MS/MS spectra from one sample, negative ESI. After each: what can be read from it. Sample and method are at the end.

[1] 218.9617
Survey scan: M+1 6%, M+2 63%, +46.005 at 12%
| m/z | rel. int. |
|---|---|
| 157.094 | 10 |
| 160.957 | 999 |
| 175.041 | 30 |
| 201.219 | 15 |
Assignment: Composition C8H5Cl2O3-; not identified further. Confidence 0.93. Eluted at 11.6 min. Energy setting: 35.
Peaks:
- 160.957 C6H3Cl2O-

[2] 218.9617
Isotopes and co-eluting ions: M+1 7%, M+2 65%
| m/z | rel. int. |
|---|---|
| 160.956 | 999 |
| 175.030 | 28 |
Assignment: Composition C8H5Cl2O3-; not identified further. Class: Benzene and substituted derivatives. Confidence 0.96. Eluted at 35.3 min. Energy setting: 35.
Peaks:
- 160.956 C6H3Cl2O-

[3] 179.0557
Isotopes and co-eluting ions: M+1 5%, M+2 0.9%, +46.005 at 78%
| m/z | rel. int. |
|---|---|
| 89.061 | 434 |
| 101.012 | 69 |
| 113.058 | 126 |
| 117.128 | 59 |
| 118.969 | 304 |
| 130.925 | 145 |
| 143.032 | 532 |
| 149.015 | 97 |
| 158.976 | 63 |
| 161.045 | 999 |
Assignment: Composition C6H11O6-; not identified further. Confidence 0.91. Eluted at 39.3 min. Energy setting: 35.
Peaks:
- 161.045 C6H9O5-
- 89.061 C4H9O2-
Candidates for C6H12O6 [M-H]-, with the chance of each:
- 3-deoxy-arabino-hexonic acid, O=C(O)C(O)CC(O)C(O)CO 0.39
- 2-deoxy-gluconic acid, O=C(O)CC(O)C(O)C(O)CO 0.08
- none of these 0.53

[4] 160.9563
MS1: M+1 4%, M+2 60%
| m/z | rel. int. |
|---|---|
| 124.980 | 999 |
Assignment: Composition C6H3Cl2O-; not identified further. May be an in-source fragment. Confidence 0.94. Eluted at 50.2 min. Energy setting: 35.

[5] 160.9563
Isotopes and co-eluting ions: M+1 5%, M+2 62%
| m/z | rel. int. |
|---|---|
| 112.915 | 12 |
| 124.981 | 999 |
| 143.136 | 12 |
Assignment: Composition C6H3Cl2O-; not identified further. May be an in-source fragment. Confidence 0.97. Eluted at 55.5 min. Energy setting: 35.

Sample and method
Listed for the study as a whole: Jatropha curcas, blank sample
Mass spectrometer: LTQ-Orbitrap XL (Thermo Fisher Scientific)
Sample metadata: organism: Jatropha curcas; dev stage: stage 3; isolate: KDRI2022_SE15_JC0003; tissue: fruit
Title: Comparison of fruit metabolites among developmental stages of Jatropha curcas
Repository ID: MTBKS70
